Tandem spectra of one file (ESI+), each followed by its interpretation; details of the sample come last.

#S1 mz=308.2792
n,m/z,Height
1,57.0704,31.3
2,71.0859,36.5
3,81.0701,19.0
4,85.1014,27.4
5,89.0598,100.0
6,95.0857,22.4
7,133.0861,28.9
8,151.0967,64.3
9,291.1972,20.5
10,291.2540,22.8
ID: C16H38NO4+; most likely C16H34O4 as [M+NH4]+. No structure assigned. Class: Organooxygen compounds. (p = 0.94). tR 5.2 min.
Peak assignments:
  m/z 57.0704 C4H9+
  m/z 71.0859 C5H11+
  m/z 81.0701 C6H9+
  m/z 85.1014 C6H13+
  m/z 95.0857 C7H11+
  m/z 151.0967 C6H15O4+
  m/z 291.2540 C16H35O4+
Structure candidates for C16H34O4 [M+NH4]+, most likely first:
  2-[2-(2-decoxyethoxy)ethoxy]ethanol, CCCCCCCCCCOCCOCCOCCO, p=0.32
  2-[2-[2-(7-methylnonoxy)ethoxy]ethoxy]ethanol, CCC(C)CCCCCCOCCOCCOCCO, p=0.06
  2-[2-[2-(8-methylnonoxy)ethoxy]ethoxy]ethanol, CC(C)CCCCCCCOCCOCCOCCO, p=0.05
  2-[2-[2-(3-methylnonoxy)ethoxy]ethoxy]ethanol, CCCCCCC(C)CCOCCOCCOCCO, p=0.04
  2-[2-[2-(2-methylnonoxy)ethoxy]ethoxy]ethanol, CCCCCCCC(C)COCCOCCOCCO, p=0.03
  other, p=0.50

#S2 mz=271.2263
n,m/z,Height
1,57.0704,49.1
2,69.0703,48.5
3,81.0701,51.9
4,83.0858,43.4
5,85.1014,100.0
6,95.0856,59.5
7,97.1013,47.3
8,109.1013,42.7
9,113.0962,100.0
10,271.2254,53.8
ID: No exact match. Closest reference: FA 18:1;O2 ([M+H-H2O]+ 297.2424), shifted by -26.0157 (-C2H2). Ion formula C16H31O3+. Treat the relationship as a lead only. tR 5.2 min.
Peak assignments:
  m/z 57.0704 C4H9+
  m/z 69.0703 C5H9+
  m/z 81.0701 C6H9+
  m/z 83.0858 C6H11+
  m/z 85.1014 C6H13+
  m/z 95.0856 C7H11+
  m/z 97.1013 C7H13+
  m/z 109.1013 C8H13+
  m/z 113.0962 C7H13O+
  m/z 271.2254 C16H31O3+ (precursor)

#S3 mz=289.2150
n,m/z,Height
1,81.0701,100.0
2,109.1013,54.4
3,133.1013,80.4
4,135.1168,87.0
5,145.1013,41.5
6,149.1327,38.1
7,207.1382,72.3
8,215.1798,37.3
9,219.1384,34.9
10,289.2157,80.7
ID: The ion is C19H29O2+. (p = 1.00). tR 4.8 min.
Peak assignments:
  m/z 81.0701 C6H9+
  m/z 109.1013 C8H13+
  m/z 133.1013 C10H13+
  m/z 135.1168 C10H15+
  m/z 145.1013 C11H13+
  m/z 149.1327 C11H17+
  m/z 207.1382 C13H19O2+
  m/z 215.1798 C16H23+
  m/z 219.1384 C14H19O2+
  m/z 289.2157 C19H29O2+ (precursor)

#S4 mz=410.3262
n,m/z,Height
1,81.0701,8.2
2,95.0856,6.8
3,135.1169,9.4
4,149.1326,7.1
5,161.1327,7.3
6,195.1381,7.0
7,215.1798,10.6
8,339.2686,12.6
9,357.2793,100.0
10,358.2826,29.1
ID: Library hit: Deoxycholic acid; C24H40O4; [M+NH4]+; CC12C(O)CC3C(CCC4CC(O)CCC43C)C1CCC2C(C)CCC(=O)O. The spectrum does not separate it from ChenoDeoxyCholic acid (CC(CCC(=O)O)C1CCC2C3C(O)CC4CC(O)CCC4(C)C3CCC12C). tR 4.9 min.
Peak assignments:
  m/z 81.0701 C6H9+
  m/z 95.0856 C7H11+
  m/z 135.1169 C10H15+
  m/z 149.1326 C11H17+
  m/z 161.1327 C12H17+
  m/z 195.1381 C12H19O2+
  m/z 215.1798 C16H23+
  m/z 339.2686 C24H35O+
  m/z 357.2793 C24H37O2+

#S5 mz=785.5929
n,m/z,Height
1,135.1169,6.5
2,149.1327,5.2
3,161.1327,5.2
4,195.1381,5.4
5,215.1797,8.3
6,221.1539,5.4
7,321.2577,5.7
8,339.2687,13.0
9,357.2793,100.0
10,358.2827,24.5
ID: The ion is C48H81O8+. (p = 1.00). tR 5.0 min.
Peak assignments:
  m/z 135.1169 C10H15+
  m/z 149.1327 C11H17+
  m/z 161.1327 C12H17+
  m/z 195.1381 C12H19O2+
  m/z 215.1797 C16H23+
  m/z 221.1539 C14H21O2+
  m/z 321.2577 C24H33+
  m/z 339.2687 C24H35O+
  m/z 357.2793 C24H37O2+
Structure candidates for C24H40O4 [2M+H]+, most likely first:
  Deoxycholic acid, CC(CCC(=O)O)C1CCC2C3CCC4CC(O)CCC4(C)C3CC(O)C12C, p=0.30
  ChenoDeoxyCholic acid, CC(CCC(=O)O)C1CCC2C3C(O)CC4CC(O)CCC4(C)C3CCC12C, p=0.13
  Hyodeoxycholic acid, CC(CCC(=O)O)C1CCC2C3CC(O)C4CC(O)CCC4(C)C3CCC12C, p=0.05
  CC(CCC(=O)O)C1CCC2C3CCC4CC(O)CCC4(C)C3C(O)CC12C, p=0.04
  1beta,3alpha-Dihydroxy-5beta-cholan-24-oic Acid, CC(CCC(=O)O)C1CCC2C3CCC4CC(O)CC(O)C4(C)C3CCC12C, p=0.03
  other, p=0.45

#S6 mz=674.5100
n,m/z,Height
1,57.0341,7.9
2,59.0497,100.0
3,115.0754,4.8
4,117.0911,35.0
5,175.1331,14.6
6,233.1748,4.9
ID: PPG (11), CC(O)COC(C)COC(C)COC(C)COC(C)COC(C)COC(C)COC(C)COC(C)COC(C)COC(C)CO; C33H68O12, [M+NH4]+. No standard was run. (p = 0.94). tR 4.9 min.
Peak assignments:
  m/z 57.0341 C3H5O+
  m/z 59.0497 C3H7O+
  m/z 115.0754 C6H11O2+
  m/z 117.0911 C6H13O2+
  m/z 175.1331 C9H19O3+
  m/z 233.1748 C12H25O4+
Structure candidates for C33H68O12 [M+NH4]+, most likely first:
  PPG (11), CC(O)COC(C)COC(C)COC(C)COC(C)COC(C)COC(C)COC(C)COC(C)COC(C)COC(C)CO, p=0.94
  other, p=0.06

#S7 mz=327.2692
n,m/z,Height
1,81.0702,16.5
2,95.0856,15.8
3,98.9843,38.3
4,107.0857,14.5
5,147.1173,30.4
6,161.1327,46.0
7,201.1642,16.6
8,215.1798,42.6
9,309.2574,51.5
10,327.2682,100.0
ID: The ion is C23H35O+. (p = 0.91). tR 4.8 min.
Peak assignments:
  m/z 81.0702 C6H9+
  m/z 95.0856 C7H11+
  m/z 107.0857 C8H11+
  m/z 147.1173 C11H15+
  m/z 161.1327 C12H17+
  m/z 201.1642 C15H21+
  m/z 215.1798 C16H23+
  m/z 309.2574 C23H33+
  m/z 327.2682 C23H35O+ (precursor)
Structure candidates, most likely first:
  C=C1C=CCC23CCC4C(CCC5CC(O)CCC54C)C2CCC13 as [M+H]+, p=0.23
  C#CC(C)C1CCC2C3CC=C4CC(O)CCC4(C)C3CCC12C as [M+H]+, p=0.10
  C=C=CC(O)C1CCC2C3CCC4CC(O)CCC4(C)C3CCC12C as [M+H-H2O]+, p=0.05
  other, p=0.62

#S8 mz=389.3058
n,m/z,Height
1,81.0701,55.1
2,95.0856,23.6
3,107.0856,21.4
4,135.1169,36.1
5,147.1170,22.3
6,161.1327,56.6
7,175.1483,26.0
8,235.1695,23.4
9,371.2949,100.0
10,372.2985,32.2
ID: The ion is C25H41O3+. (p = 1.00). tR 5.1 min.
Peak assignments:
  m/z 81.0701 C6H9+
  m/z 95.0856 C7H11+
  m/z 107.0856 C8H11+
  m/z 135.1169 C10H15+
  m/z 147.1170 C11H15+
  m/z 161.1327 C12H17+
  m/z 175.1483 C13H19+
  m/z 235.1695 C15H23O2+
  m/z 371.2949 C25H39O2+
Structure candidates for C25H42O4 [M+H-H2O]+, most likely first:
  Methyl Deoxycholate, COC(=O)CCC(C)C1CCC2C3CCC4CC(O)CCC4(C)C3CC(O)C12C, p=0.23
  COC1CCC2(C)C(CCC3C2CC(O)C2(C)C(C(C)CCC(=O)O)CCC32)C1, p=0.03
  other, p=0.74

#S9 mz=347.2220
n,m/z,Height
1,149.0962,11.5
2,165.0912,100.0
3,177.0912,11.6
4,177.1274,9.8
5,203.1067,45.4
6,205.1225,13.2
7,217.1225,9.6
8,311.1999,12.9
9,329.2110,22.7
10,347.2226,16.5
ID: C21H31O4+; most likely C21H30O4 as [M+H]+. No structure assigned. (p = 0.96). tR 5.1 min.
Peak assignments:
  m/z 149.0962 C10H13O+
  m/z 165.0912 C10H13O2+
  m/z 177.0912 C11H13O2+
  m/z 177.1274 C12H17O+
  m/z 203.1067 C13H15O2+
  m/z 205.1225 C13H17O2+
  m/z 217.1225 C14H17O2+
  m/z 311.1999 C21H27O2+
  m/z 329.2110 C21H29O3+
  m/z 347.2226 C21H31O4+ (precursor)
Structure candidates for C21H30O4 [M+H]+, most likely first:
  Cc1c(C)c2c(c(C)c1O)C=CC(C)(CCCC(C)CCC(=O)O)O2 (in silico), p=0.13
  other, p=0.87

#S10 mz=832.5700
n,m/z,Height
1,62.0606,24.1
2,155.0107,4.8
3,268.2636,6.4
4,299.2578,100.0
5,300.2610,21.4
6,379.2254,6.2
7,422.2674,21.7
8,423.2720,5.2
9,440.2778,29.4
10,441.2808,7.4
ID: Unknown. tR 5.0 min.

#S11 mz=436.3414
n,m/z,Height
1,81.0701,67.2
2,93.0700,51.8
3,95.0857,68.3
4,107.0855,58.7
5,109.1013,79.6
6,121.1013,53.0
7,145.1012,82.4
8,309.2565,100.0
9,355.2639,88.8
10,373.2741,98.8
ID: The ion is C26H46NO4+. (p = 0.97). tR 4.7 min.
Peak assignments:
  m/z 81.0701 C6H9+
  m/z 93.0700 C7H9+
  m/z 95.0857 C7H11+
  m/z 107.0855 C8H11+
  m/z 109.1013 C8H13+
  m/z 121.1013 C9H13+
  m/z 145.1012 C11H13+
  m/z 309.2565 C23H33+
  m/z 355.2639 C24H35O2+
  m/z 373.2741 C24H37O3+

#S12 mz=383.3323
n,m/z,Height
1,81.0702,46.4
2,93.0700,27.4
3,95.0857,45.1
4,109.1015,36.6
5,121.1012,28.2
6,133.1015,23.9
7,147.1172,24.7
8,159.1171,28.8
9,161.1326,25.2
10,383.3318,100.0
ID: The ion is C27H43O+. Possibly formed in the source. (p = 1.00). tR 5.1 min.
Peak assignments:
  m/z 81.0702 C6H9+
  m/z 93.0700 C7H9+
  m/z 95.0857 C7H11+
  m/z 109.1015 C8H13+
  m/z 121.1012 C9H13+
  m/z 133.1015 C10H13+
  m/z 147.1172 C11H15+
  m/z 159.1171 C12H15+
  m/z 161.1326 C12H17+
  m/z 383.3318 C27H43O+ (precursor)

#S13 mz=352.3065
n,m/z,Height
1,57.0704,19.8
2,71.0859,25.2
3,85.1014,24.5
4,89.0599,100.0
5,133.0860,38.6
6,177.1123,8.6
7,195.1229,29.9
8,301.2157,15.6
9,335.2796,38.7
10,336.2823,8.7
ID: C18H42NO5+; most likely C18H38O5 as [M+NH4]+. No structure assigned. Class: Organooxygen compounds. (p = 0.94). tR 5.2 min.
Peak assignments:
  m/z 57.0704 C4H9+
  m/z 71.0859 C5H11+
  m/z 85.1014 C6H13+
  m/z 195.1229 C8H19O5+
  m/z 335.2796 C18H39O5+
Structure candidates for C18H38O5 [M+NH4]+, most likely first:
  2-[2-[2-(2-decoxyethoxy)ethoxy]ethoxy]ethanol, CCCCCCCCCCOCCOCCOCCOCCO, p=0.37
  2-[2-[2-[2-(8-methylnonoxy)ethoxy]ethoxy]ethoxy]ethanol, CC(C)CCCCCCCOCCOCCOCCOCCO, p=0.05
  other, p=0.58

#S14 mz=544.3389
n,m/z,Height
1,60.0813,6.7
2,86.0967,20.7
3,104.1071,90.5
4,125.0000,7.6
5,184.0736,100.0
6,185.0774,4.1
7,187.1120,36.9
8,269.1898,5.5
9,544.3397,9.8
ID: [M+H]+ of LPC 20:4, C28H50NO7P (rule-based lipid annotation). tR 5.1 min.
Peak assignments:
  m/z 60.0813 C3H10N+
  m/z 86.0967 C5H12N+
  m/z 104.1071 C5H14NO+
  m/z 125.0000 C2H6O4P+
  m/z 184.0736 C5H15NO4P+
  m/z 187.1120 C13H15O+
  m/z 269.1898 C19H25O+
  m/z 544.3397 C28H51NO7P+ (precursor)

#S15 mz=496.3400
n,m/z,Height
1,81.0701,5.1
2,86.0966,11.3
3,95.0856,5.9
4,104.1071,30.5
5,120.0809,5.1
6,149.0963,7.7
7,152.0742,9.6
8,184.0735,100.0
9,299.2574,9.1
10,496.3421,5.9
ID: Lipid: LPC 16:0 (C24H50NO7P, [M+H]+). tR 5.1 min.
Peak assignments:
  m/z 81.0701 C6H9+
  m/z 86.0966 C5H12N+
  m/z 95.0856 C7H11+
  m/z 104.1071 C5H14NO+
  m/z 120.0809 C8H10N+
  m/z 149.0963 C10H13O+
  m/z 184.0735 C5H15NO4P+
  m/z 299.2574 C18H35O3+
  m/z 496.3421 C24H51NO7P+ (precursor)

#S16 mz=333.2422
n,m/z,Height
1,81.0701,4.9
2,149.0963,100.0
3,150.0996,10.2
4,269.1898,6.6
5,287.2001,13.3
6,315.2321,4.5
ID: The ion is C21H33O3+. (p = 0.99). tR 4.7 min.
Peak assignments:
  m/z 81.0701 C6H9+
  m/z 149.0963 C10H13O+
  m/z 269.1898 C19H25O+
  m/z 287.2001 C19H27O2+
  m/z 315.2321 C21H31O2+

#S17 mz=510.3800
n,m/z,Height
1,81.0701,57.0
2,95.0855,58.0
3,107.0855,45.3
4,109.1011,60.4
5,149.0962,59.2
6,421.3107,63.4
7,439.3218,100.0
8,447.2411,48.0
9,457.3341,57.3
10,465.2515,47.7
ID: C29H52NO6+; most likely C29H48O6 as [M+NH4]+. No structure assigned. (p = 0.92). tR 4.7 min.
Peak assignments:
  m/z 81.0701 C6H9+
  m/z 95.0855 C7H11+
  m/z 107.0855 C8H11+
  m/z 109.1011 C8H13+
  m/z 149.0962 C10H13O+
  m/z 421.3107 C29H41O2+
  m/z 439.3218 C29H43O3+
  m/z 457.3341 C29H45O4+

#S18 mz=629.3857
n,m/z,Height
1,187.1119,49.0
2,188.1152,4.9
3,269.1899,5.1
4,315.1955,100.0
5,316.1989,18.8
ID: The ion is C40H53O6+. (p = 0.96). tR 5.1 min.
Peak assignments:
  m/z 187.1119 C13H15O+
  m/z 269.1899 C19H25O+
  m/z 315.1955 C20H27O3+

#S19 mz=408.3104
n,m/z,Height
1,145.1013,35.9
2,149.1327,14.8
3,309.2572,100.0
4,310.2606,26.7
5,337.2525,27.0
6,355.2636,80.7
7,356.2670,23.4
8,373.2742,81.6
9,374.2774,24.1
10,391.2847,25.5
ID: C24H38O4, [M+NH4]+: 12-Ketolithocholic acid or an isomer (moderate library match). C1CC2C3CCC4CC(O)CCC4(C)C3CC(=O)C2(C)C1C(C)CCC(=O)O. tR 4.7 min.
Peak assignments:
  m/z 145.1013 C11H13+
  m/z 149.1327 C11H17+
  m/z 309.2572 C23H33+
  m/z 337.2525 C24H33O+
  m/z 355.2636 C24H35O2+
  m/z 373.2742 C24H37O3+
  m/z 391.2847 C24H39O4+

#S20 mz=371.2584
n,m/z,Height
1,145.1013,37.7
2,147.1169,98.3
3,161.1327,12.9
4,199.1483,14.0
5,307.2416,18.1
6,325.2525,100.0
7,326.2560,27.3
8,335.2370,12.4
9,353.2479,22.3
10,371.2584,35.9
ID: The ion is C24H35O3+. Class: Steroids and steroid derivatives. (p = 1.00). tR 4.8 min.
Peak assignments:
  m/z 145.1013 C11H13+
  m/z 147.1169 C11H15+
  m/z 161.1327 C12H17+
  m/z 199.1483 C15H19+
  m/z 307.2416 C23H31+
  m/z 325.2525 C23H33O+
  m/z 335.2370 C24H31O+
  m/z 353.2479 C24H33O2+
  m/z 371.2584 C24H35O3+ (precursor)

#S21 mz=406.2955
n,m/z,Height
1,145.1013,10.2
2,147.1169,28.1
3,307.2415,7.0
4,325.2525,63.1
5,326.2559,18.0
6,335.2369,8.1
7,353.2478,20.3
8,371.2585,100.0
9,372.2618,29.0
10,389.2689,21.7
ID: C24H40NO4+; most likely C24H36O4 as [M+NH4]+. No structure assigned. (p = 0.98). tR 4.8 min.
Peak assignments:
  m/z 145.1013 C11H13+
  m/z 147.1169 C11H15+
  m/z 307.2415 C23H31+
  m/z 325.2525 C23H33O+
  m/z 335.2369 C24H31O+
  m/z 353.2478 C24H33O2+
  m/z 371.2585 C24H35O3+
  m/z 389.2689 C24H37O4+
Structure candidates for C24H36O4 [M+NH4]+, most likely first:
  3,12-Diketocholanic acid, CC(CCC(=O)O)C1CCC2C3CCC4CC(=O)CCC4(C)C3CC(=O)C12C, p=0.45
  3,7-Diketocholanic acid, CC(CCC(=O)O)C1CCC2C3C(=O)CC4CC(=O)CCC4(C)C3CCC12C, p=0.07
  other, p=0.48

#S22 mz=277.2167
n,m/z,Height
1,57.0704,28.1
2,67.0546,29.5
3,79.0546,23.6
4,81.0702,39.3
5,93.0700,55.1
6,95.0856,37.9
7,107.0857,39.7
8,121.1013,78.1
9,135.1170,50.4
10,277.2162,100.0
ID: The ion is C18H29O2+. (p = 1.00). tR 5.2 min.
Peak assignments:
  m/z 57.0704 C4H9+
  m/z 67.0546 C5H7+
  m/z 79.0546 C6H7+
  m/z 81.0702 C6H9+
  m/z 93.0700 C7H9+
  m/z 95.0856 C7H11+
  m/z 107.0857 C8H11+
  m/z 121.1013 C9H13+
  m/z 135.1170 C10H15+
  m/z 277.2162 C18H29O2+ (precursor)

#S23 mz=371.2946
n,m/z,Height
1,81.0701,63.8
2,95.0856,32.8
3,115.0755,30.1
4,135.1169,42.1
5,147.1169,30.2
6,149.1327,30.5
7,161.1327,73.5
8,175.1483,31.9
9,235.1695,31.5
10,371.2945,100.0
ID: The ion is C25H39O2+. (p = 1.00). tR 5.1 min.
Peak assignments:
  m/z 81.0701 C6H9+
  m/z 95.0856 C7H11+
  m/z 115.0755 C6H11O2+
  m/z 135.1169 C10H15+
  m/z 147.1169 C11H15+
  m/z 149.1327 C11H17+
  m/z 161.1327 C12H17+
  m/z 175.1483 C13H19+
  m/z 235.1695 C15H23O2+
  m/z 371.2945 C25H39O2+ (precursor)

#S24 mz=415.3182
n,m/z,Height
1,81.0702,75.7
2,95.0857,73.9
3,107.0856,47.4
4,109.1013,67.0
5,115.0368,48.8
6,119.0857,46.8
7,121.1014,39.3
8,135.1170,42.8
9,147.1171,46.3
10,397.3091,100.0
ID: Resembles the [M+H-H2O]+ spectrum of cholestan-6-oxo-3,5-diol (LMST01010126) (CC(C)CCCC(C)C1CCC2C3CC(=O)C4(O)CC(O)CCC4(C)C3CCC12C, m/z 401.3414); the precursor differs by +O -H2. That gives C27H43O3+. The link is tentative. tR 5.2 min.
Peak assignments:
  m/z 81.0702 C6H9+
  m/z 95.0857 C7H11+
  m/z 107.0856 C8H11+
  m/z 109.1013 C8H13+
  m/z 119.0857 C9H11+
  m/z 121.1014 C9H13+
  m/z 135.1170 C10H15+
  m/z 147.1171 C11H15+
  m/z 397.3091 C27H41O2+

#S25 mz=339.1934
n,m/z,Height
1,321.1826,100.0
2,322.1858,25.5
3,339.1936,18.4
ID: C20H28NaO3+; most likely C20H28O3 as [M+Na]+. No structure assigned. (p = 0.92). tR 5.0 min.
Peak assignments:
  m/z 321.1826 C20H26NaO2+
  m/z 339.1936 C20H28NaO3+ (precursor)
Structure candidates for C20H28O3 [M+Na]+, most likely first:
  CC(C)(O)c1ccc2c(c1)CCC1C(C)(C(=O)O)CCCC21C, p=0.47
  CC(C)c1ccc2c(c1)C(O)CC1C(C)(C(=O)O)CCCC21C, p=0.10
  other, p=0.43

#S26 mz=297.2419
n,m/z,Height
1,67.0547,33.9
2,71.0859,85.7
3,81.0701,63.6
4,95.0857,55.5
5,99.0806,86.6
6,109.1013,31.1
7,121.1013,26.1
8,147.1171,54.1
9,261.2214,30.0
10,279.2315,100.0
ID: The ion is C18H33O3+. (p = 1.00). tR 4.9 min.
Peak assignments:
  m/z 67.0547 C5H7+
  m/z 71.0859 C5H11+
  m/z 81.0701 C6H9+
  m/z 95.0857 C7H11+
  m/z 99.0806 C6H11O+
  m/z 109.1013 C8H13+
  m/z 121.1013 C9H13+
  m/z 147.1171 C11H15+
  m/z 261.2214 C18H29O+
  m/z 279.2315 C18H31O2+

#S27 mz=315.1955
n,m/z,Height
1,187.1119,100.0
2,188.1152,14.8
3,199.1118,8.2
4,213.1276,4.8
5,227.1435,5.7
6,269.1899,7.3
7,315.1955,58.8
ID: [M+H]+, C20H26O3, CC(C)c1ccc2c(c1)C(=O)CC1C(C)(C(=O)O)CCCC21C, 1,4a-dimethyl-9-oxo-7-propan-2-yl-3,4,10,10a-tetrahydro-2H-phenanthrene-1-carboxylic acid [level 2]. tR 5.1 min.
Peak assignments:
  m/z 187.1119 C13H15O+
  m/z 199.1118 C14H15O+
  m/z 213.1276 C15H17O+
  m/z 227.1435 C16H19O+
  m/z 269.1899 C19H25O+
  m/z 315.1955 C20H27O3+ (precursor)

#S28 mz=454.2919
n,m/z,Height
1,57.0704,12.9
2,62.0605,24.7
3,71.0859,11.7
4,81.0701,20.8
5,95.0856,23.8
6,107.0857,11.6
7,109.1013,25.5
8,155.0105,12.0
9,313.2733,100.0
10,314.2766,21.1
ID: Fragments are those of a lysophosphatidylethanolamine. Mass fits LPE 16:0, C21H44NO7P, as [M+H]+. The spectrum gives chain length, not branching or attachment site. tR 5.1 min.
Peak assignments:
  m/z 57.0704 C4H9+
  m/z 62.0605 C2H8NO+
  m/z 71.0859 C5H11+
  m/z 81.0701 C6H9+
  m/z 95.0856 C7H11+
  m/z 107.0857 C8H11+
  m/z 109.1013 C8H13+
  m/z 155.0105 C3H8O5P+
  m/z 313.2733 C19H37O3+

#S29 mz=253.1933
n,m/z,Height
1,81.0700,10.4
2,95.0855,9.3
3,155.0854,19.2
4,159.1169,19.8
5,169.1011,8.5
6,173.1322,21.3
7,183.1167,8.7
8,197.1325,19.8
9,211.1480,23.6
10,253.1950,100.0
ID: The ion is C19H25+. (p = 1.00). tR 4.7 min.
Peak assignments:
  m/z 81.0700 C6H9+
  m/z 95.0855 C7H11+
  m/z 155.0854 C12H11+
  m/z 159.1169 C12H15+
  m/z 169.1011 C13H13+
  m/z 173.1322 C13H17+
  m/z 183.1167 C14H15+
  m/z 197.1325 C15H17+
  m/z 211.1480 C16H19+
  m/z 253.1950 C19H25+ (precursor)

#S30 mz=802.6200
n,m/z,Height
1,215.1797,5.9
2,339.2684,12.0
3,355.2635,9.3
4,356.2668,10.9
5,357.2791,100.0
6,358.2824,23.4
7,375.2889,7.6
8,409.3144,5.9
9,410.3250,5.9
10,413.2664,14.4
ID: The ion is C48H84NO8+. This ion alone may not settle the call. (p = 0.98). tR 5.0 min.
Peak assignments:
  m/z 215.1797 C16H23+
  m/z 339.2684 C24H35O+
  m/z 355.2635 C24H35O2+
  m/z 357.2791 C24H37O2+
  m/z 375.2889 C24H39O3+
  m/z 409.3144 C21H45O7+
  m/z 410.3250 C24H44NO4+

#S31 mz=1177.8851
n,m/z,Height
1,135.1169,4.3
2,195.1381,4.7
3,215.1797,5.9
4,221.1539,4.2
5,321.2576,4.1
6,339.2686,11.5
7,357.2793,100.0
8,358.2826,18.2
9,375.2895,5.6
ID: No annotation. tR 5.0 min.

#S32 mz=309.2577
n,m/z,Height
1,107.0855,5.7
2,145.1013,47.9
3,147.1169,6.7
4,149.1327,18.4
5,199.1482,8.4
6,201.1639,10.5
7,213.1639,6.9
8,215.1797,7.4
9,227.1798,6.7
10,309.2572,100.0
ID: The ion is C23H33+. Possibly formed in the source. (p = 0.95). tR 4.7 min.
Peak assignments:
  m/z 107.0855 C8H11+
  m/z 145.1013 C11H13+
  m/z 147.1169 C11H15+
  m/z 149.1327 C11H17+
  m/z 199.1482 C15H19+
  m/z 201.1639 C15H21+
  m/z 213.1639 C16H21+
  m/z 215.1797 C16H23+
  m/z 227.1798 C17H23+
  m/z 309.2572 C23H33+ (precursor)

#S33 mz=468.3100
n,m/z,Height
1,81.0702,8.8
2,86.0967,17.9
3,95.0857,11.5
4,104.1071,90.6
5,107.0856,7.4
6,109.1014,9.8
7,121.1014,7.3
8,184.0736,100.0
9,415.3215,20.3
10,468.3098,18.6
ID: LPC 14:0, C22H46NO7P, [M+H]+; lysophosphatidylcholine by its class-specific fragments. tR 4.9 min.
Peak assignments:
  m/z 81.0702 C6H9+
  m/z 86.0967 C5H12N+
  m/z 95.0857 C7H11+
  m/z 104.1071 C5H14NO+
  m/z 107.0856 C8H11+
  m/z 109.1014 C8H13+
  m/z 121.1014 C9H13+
  m/z 184.0736 C5H15NO4P+
  m/z 468.3098 C22H47NO7P+ (precursor)

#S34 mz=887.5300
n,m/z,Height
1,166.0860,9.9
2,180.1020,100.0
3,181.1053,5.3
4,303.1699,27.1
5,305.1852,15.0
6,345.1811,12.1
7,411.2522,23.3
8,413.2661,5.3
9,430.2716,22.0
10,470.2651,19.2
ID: Not annotated. tR 4.8 min.

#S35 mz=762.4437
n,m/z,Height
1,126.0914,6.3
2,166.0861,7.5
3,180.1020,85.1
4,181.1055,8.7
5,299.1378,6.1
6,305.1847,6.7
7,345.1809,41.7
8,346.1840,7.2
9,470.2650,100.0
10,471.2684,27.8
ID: No annotation. tR 4.7 min.

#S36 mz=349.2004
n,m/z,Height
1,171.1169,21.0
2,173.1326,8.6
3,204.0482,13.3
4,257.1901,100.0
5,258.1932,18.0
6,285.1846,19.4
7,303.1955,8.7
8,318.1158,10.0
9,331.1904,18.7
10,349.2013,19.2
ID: The ion is C20H29O5+. (p = 1.00). tR 4.8 min.
Peak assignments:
  m/z 171.1169 C13H15+
  m/z 173.1326 C13H17+
  m/z 257.1901 C18H25O+
  m/z 285.1846 C19H25O2+
  m/z 303.1955 C19H27O3+
  m/z 331.1904 C20H27O4+
  m/z 349.2013 C20H29O5+ (precursor)

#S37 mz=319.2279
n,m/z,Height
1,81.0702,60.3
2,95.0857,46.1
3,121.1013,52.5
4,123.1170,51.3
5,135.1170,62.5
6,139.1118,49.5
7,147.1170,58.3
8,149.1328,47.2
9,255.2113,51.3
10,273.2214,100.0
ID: The ion is C20H31O3+. (p = 1.00). tR 4.9 min.
Peak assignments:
  m/z 81.0702 C6H9+
  m/z 95.0857 C7H11+
  m/z 121.1013 C9H13+
  m/z 123.1170 C9H15+
  m/z 135.1170 C10H15+
  m/z 139.1118 C9H15O+
  m/z 147.1170 C11H15+
  m/z 149.1328 C11H17+
  m/z 255.2113 C19H27+
  m/z 273.2214 C19H29O+

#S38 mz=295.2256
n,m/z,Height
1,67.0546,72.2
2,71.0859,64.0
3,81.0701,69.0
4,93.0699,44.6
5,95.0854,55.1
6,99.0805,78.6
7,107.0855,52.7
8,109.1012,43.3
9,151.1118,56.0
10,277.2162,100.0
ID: The ion is C18H31O3+. (p = 1.00). tR 4.7 min.
Peak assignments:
  m/z 67.0546 C5H7+
  m/z 71.0859 C5H11+
  m/z 81.0701 C6H9+
  m/z 93.0699 C7H9+
  m/z 95.0854 C7H11+
  m/z 99.0805 C6H11O+
  m/z 107.0855 C8H11+
  m/z 109.1012 C8H13+
  m/z 151.1118 C10H15O+
  m/z 277.2162 C18H29O2+

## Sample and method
Sample origin: Rattus norvegicus
Mass spectrometer: Q Exactive
Study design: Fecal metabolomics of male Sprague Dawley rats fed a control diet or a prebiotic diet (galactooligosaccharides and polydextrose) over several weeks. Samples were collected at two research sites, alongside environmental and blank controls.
Sample: material: feces
Study: ONR RatStudy
